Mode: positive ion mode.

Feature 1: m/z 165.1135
59.0612/0.106 [C2H7N2+]; 66.0344/0.161 [C4H4N+ loss of C4H9N3]; 83.0608/0.774 [C4H7N2+ loss of C4H6N2]; 95.0859/0.023; 107.0606/0.735 [C6H7N2+ loss of C2H6N2]; 123.0919/0.029; 124.0870/0.445 [C6H10N3+ loss of C2H3N]; 148.0868/0.879 [C8H10N3+ loss of NH3]; 165.1135/1.000 [C8H13N4+ precursor]
-> The ion is C8H13N4+. Retention time: 523 s.

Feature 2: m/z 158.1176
56.0502/0.300 [C3H6N+]; 57.0706/0.109 [C4H9+]; 57.8932/0.020; 59.0611/0.026; 69.0704/0.186 [C5H9+ loss of C3H7NO2]; 70.0657/0.156 [C4H8N+ loss of C4H8O2]; 74.0241/0.038; 86.0969/0.428 [C5H12N+ loss of C3H4O2]; 87.0557/0.086; 102.0550/0.229 [C4H8NO2+ loss of C4H8]; 102.0915/0.270 [C5H12NO+ loss of C3H4O]; 112.0760/0.124 [C6H10NO+ loss of C2H6O]; 112.1122/1.000 [C7H14N+ loss of CH2O2]; 115.9645/0.033; 130.1226/0.113 [C7H16NO+ loss of CO]; 158.1173/0.378 [C8H16NO2+ precursor]
-> Likely formula C8H15NO2 ([M+H]+, ion C8H16NO2+). Retention time: 527 s.
Chance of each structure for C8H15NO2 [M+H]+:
2-(ethenylamino)-4-methylpentanoic acid, C=CNC(CC(C)C)C(=O)O (13%)
2-methyl-4-(2-methylpropyl)-1,3-oxazolidin-5-one, CC(C)CC1NC(C)OC1=O (4%)
not listed (83%)

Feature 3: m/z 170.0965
92.0498/0.172 [C6H6N+ loss of C6H6]; 93.0576/0.255 [C6H7N+•]; 153.0697/0.017 [C12H9+ loss of NH3]; 170.0962/1.000 [C12H12N+ precursor]
-> The ion is C12H12N+. Class: Benzene and substituted derivatives. Retention time: 534 s.

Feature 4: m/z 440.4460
54.0763/0.012; 57.0706/0.333 [C4H9+]; 62.0607/0.055 [C2H8NO+]; 69.0705/0.017; 71.0861/0.123 [C5H11+]; 73.0289/0.023 [C3H5O2+]; 81.0703/0.020 [C6H9+]; 83.0862/0.017; 85.1015/0.069 [C6H13+]; 95.0857/0.030 [C7H11+]; 226.2528/0.365 [C15H32N+]; 241.2156/0.473 [C15H29O2+]; 244.2629/0.099 [C15H34NO+]; 337.0692/0.017; 426.6547/0.016; 440.4453/1.000 [C28H58NO2+ precursor]
-> Likely formula C28H57NO2 ([M+H]+, ion C28H58NO2+). Class: Fatty Acyls. Retention time: 535 s.

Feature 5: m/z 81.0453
54.0346/0.989 [C3H4N+ loss of HCN]; 55.8930/0.033; 62.9378/0.036; 79.0547/0.201; 81.0452/1.000 [C4H5N2+ precursor]
-> Likely formula C4H4N2 ([M+H]+, ion C4H5N2+). Retention time: 536 s.
Chance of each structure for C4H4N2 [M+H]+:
Pyrimidine, c1cncnc1 (21%)
Pyrazine, c1cnccn1 (16%)
Pyridazine, c1ccnnc1 (6%)
not listed (57%)

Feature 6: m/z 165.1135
59.0611/0.128 [C2H7N2+]; 66.0344/0.153 [C4H4N+ loss of C4H9N3]; 69.9855/0.023; 69.9896/0.064; 83.0608/0.911 [C4H7N2+ loss of C4H6N2]; 107.0605/0.791 [C6H7N2+ loss of C2H6N2]; 123.0665/0.020; 123.0919/0.048 [C7H11N2+ loss of CH2N2]; 124.0869/0.448 [C6H10N3+ loss of C2H3N]; 147.0437/0.021; 148.0867/0.962 [C8H10N3+ loss of NH3]; 165.1135/1.000 [C8H13N4+ precursor]
-> The ion is C8H13N4+. Retention time: 536 s.

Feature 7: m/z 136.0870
68.0499/0.066 [C4H6N+ loss of C3H4N2]; 70.9837/0.110; 70.9871/0.046; 83.0610/0.036 [C4H7N2+ loss of C3H3N]; 91.0546/0.447; 95.0608/0.162 [C5H7N2+ loss of C2H3N]; 96.0687/0.082; 109.0762/0.566 [C6H9N2+ loss of HCN]; 118.0652/0.090; 119.0356/0.055; 119.0605/0.037 [C7H7N2+ loss of NH3]; 136.0865/1.000 [C7H10N3+ precursor]
-> The ion is C7H10N3+. Retention time: 537 s.

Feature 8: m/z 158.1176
56.0502/0.271 [C3H6N+]; 57.0706/0.098 [C4H9+]; 58.0658/0.024; 63.9205/0.022; 69.0705/0.241 [C5H9+ loss of C3H7NO2]; 70.0655/0.143 [C4H8N+ loss of C4H8O2]; 84.0813/0.027; 86.0969/0.466 [C5H12N+ loss of C3H4O2]; 87.0558/0.095; 95.0858/0.024; 100.0760/0.022; 102.0552/0.176 [C4H8NO2+ loss of C4H8]; 102.0917/0.309 [C5H12NO+ loss of C3H4O]; 112.0760/0.088 [C6H10NO+ loss of C2H6O]; 112.1122/1.000 [C7H14N+ loss of CH2O2]; 116.0709/0.029; 130.1229/0.085 [C7H16NO+ loss of CO]; 140.1080/0.023; 149.0135/0.020; 158.1173/0.359 [C8H16NO2+ precursor]
-> Likely formula C8H15NO2 ([M+H]+, ion C8H16NO2+). Retention time: 538 s.
Chance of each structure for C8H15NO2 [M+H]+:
2-(ethenylamino)-4-methylpentanoic acid, C=CNC(CC(C)C)C(=O)O (13%)
2-methyl-4-(2-methylpropyl)-1,3-oxazolidin-5-one, CC(C)CC1NC(C)OC1=O (4%)
not listed (83%)

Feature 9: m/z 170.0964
65.0391/0.014 [C5H5+]; 92.0498/0.168 [C6H6N+ loss of C6H6]; 93.0576/0.249 [C6H7N+•]; 98.0714/0.011; 124.0869/0.009; 153.0695/0.015 [C12H9+ loss of NH3]; 170.0961/1.000 [C12H12N+ precursor]
-> The ion is C12H12N+. Class: Benzene and substituted derivatives. Retention time: 544 s.

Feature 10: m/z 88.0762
58.0658/0.057 [C3H8N+ loss of CH2O]; 60.0451/0.031 [C2H6NO+ loss of C2H4]; 60.0814/0.009; 70.0657/0.395 [C4H8N+ loss of H2O]; 71.0134/0.013; 71.0498/0.011; 71.0688/0.009; 71.0861/0.017; 88.0761/1.000 [C4H10NO+ precursor]
-> The ion is C4H10NO+. Retention time: 545 s.

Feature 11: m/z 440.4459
55.0550/0.010; 57.0706/0.194 [C4H9+]; 58.0658/0.015; 62.0607/0.029 [C2H8NO+]; 67.0547/0.018 [C5H7+]; 69.0705/0.015; 70.9026/0.019; 71.0861/0.116 [C5H11+]; 73.0289/0.015; 81.0703/0.009; 85.1016/0.045 [C6H13+]; 95.0858/0.037 [C7H11+]; 226.2525/0.397 [C15H32N+]; 241.2158/0.412 [C15H29O2+]; 244.2631/0.128 [C15H34NO+]; 440.4454/1.000 [C28H58NO2+ precursor]
-> Likely formula C28H57NO2 ([M+H]+, ion C28H58NO2+). Class: Fatty Acyls. Retention time: 545 s.

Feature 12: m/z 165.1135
59.0610/0.157 [C2H7N2+]; 66.0344/0.167 [C4H4N+ loss of C4H9N3]; 83.0608/0.927 [C4H7N2+ loss of C4H6N2]; 107.0605/0.734 [C6H7N2+ loss of C2H6N2]; 122.0714/0.040 [C6H8N3+ loss of C2H5N]; 123.0918/0.059 [C7H11N2+ loss of CH2N2]; 124.0869/0.476 [C6H10N3+ loss of C2H3N]; 148.0867/0.870 [C8H10N3+ loss of NH3]; 165.1134/1.000 [C8H13N4+ precursor]
-> The ion is C8H13N4+. Retention time: 547 s.

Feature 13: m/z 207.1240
55.0202/0.038; 70.9397/0.038; 70.9430/0.142; 73.0653/0.144 [C4H9O+]; 80.9483/0.083; 81.0704/0.051 [C6H9+]; 82.9519/0.031; 83.0608/0.426 [C4H7N2+]; 84.0449/0.048 [C4H6NO+]; 95.0859/0.052 [C7H11+]; 115.9641/0.905; 116.9722/0.182; 123.0800/0.044 [C8H11O+ loss of C2H4N4]; 124.0871/0.461 [C6H10N3+ loss of C4H5NO]; 133.9744/0.227; 148.0867/0.496 [C8H10N3+ loss of C2H5NO]; 149.0710/0.065 [C8H9N2O+ loss of C2H6N2]; 156.9907/0.202; 165.0773/0.049 [C7H9N4O+ loss of C3H6]; 165.1132/1.000 [C8H13N4+ loss of C2H2O]; 165.9906/0.066; 166.0968/0.293 [C8H12N3O+ loss of C2H3N]; 184.0013/0.175; 190.0972/0.080 [C10H12N3O+ loss of NH3]; 207.1237/0.683 [C10H15N4O+ precursor]
-> The ion is C10H15N4O+. Retention time: 549 s.

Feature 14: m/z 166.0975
67.0297/0.020; 83.0608/0.052 [C4H7N2+ loss of C4H5NO]; 84.0447/0.064 [C4H6NO+ loss of C4H6N2]; 84.0642/0.022; 107.0606/0.027; 120.0808/0.117; 124.0869/1.000 [C6H10N3+ loss of C2H2O]; 125.0710/0.061 [C6H9N2O+ loss of C2H3N]; 125.0821/0.128; 142.9668/0.070; 148.0866/0.022; 149.0706/0.033; 149.0818/0.026; 166.0971/0.376 [C8H12N3O+ precursor]
-> Likely formula C8H11N3O ([M+H]+, ion C8H12N3O+). Retention time: 554 s.
Chance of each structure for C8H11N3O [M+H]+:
N-(2,5-dimethylpyrimidin-4-yl)acetamide, CC(=O)Nc1nc(C)ncc1C (in silico) (9%)
CC(=O)Nc1cnc(C)nc1C (in silico) (4%)
CC(=O)Nc1nc(C)cnc1C (in silico) (4%)
not listed (83%)

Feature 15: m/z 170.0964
59.0610/0.007; 65.0392/0.012 [C5H5+]; 92.0499/0.154 [C6H6N+ loss of C6H6]; 93.0576/0.227 [C6H7N+•]; 98.0716/0.009; 124.0868/0.011; 133.0760/0.007; 152.0618/0.007; 153.0695/0.011 [C12H9+ loss of NH3]; 170.0963/1.000 [C12H12N+ precursor]
-> The ion is C12H12N+. Class: Benzene and substituted derivatives. Retention time: 555 s.

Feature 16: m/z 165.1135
56.0501/0.048 [C3H6N+]; 59.0611/0.146 [C2H7N2+]; 66.0345/0.142 [C4H4N+ loss of C4H9N3]; 81.0451/0.049 [C4H5N2+ loss of C4H8N2]; 83.0244/0.057; 83.0608/0.865 [C4H7N2+ loss of C4H6N2]; 107.0606/0.574 [C6H7N2+ loss of C2H6N2]; 110.0717/0.032; 122.0713/0.101 [C6H8N3+ loss of C2H5N]; 123.0662/0.028; 123.0792/0.032; 123.0917/0.052 [C7H11N2+ loss of CH2N2]; 124.0870/0.458 [C6H10N3+ loss of C2H3N]; 125.0949/0.018; 148.0868/0.808 [C8H10N3+ loss of NH3]; 165.1134/1.000 [C8H13N4+ precursor]
-> The ion is C8H13N4+. Retention time: 558 s.

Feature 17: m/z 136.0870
54.0345/0.085 [C3H4N+ loss of C4H6N2]; 68.0501/0.141 [C4H6N+ loss of C3H4N2]; 77.9148/0.017; 84.8704/0.013; 91.0545/0.167; 93.0572/0.018; 94.0656/0.027 [C6H8N+ loss of CH2N2]; 95.0606/0.295 [C5H7N2+ loss of C2H3N]; 96.0685/0.204; 109.0107/0.104; 109.0762/0.588 [C6H9N2+ loss of HCN]; 118.0643/0.051; 119.0602/0.034 [C7H7N2+ loss of NH3]; 136.0866/1.000 [C7H10N3+ precursor]
-> The ion is C7H10N3+. Retention time: 558 s.

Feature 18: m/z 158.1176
56.0502/0.239 [C3H6N+]; 57.0705/0.091 [C4H9+]; 58.0658/0.056 [C3H8N+]; 59.0608/0.046; 69.0704/0.189 [C5H9+ loss of C3H7NO2]; 70.0659/0.123 [C4H8N+ loss of C4H8O2]; 70.9559/0.042; 86.0968/0.601 [C5H12N+ loss of C3H4O2]; 87.0557/0.257; 100.0762/0.026; 102.0552/0.214 [C4H8NO2+ loss of C4H8]; 102.0916/0.231 [C5H12NO+ loss of C3H4O]; 112.0757/0.058 [C6H10NO+ loss of C2H6O]; 112.1123/1.000 [C7H14N+ loss of CH2O2]; 130.1227/0.071 [C7H16NO+ loss of CO]; 158.1170/0.280 [C8H16NO2+ precursor]
-> Likely formula C8H15NO2 ([M+H]+, ion C8H16NO2+). Retention time: 559 s.
Chance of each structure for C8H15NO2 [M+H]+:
2-(ethenylamino)-4-methylpentanoic acid, C=CNC(CC(C)C)C(=O)O (13%)
2-methyl-4-(2-methylpropyl)-1,3-oxazolidin-5-one, CC(C)CC1NC(C)OC1=O (4%)
not listed (83%)

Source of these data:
Mass spectrometer: Q Exactive Plus
Run details: state: OK; setting: city: Newalla; extract: methanol/dichloromethane/ethyl acetate/acetonitrile 1:1:1:1; method: C18 reverse phase, positive mode, Q Exactive Plus; material: backyard soil
Dataset: Universtiy of Oklahoma USA soils 2019
Tags: soil, citizen science
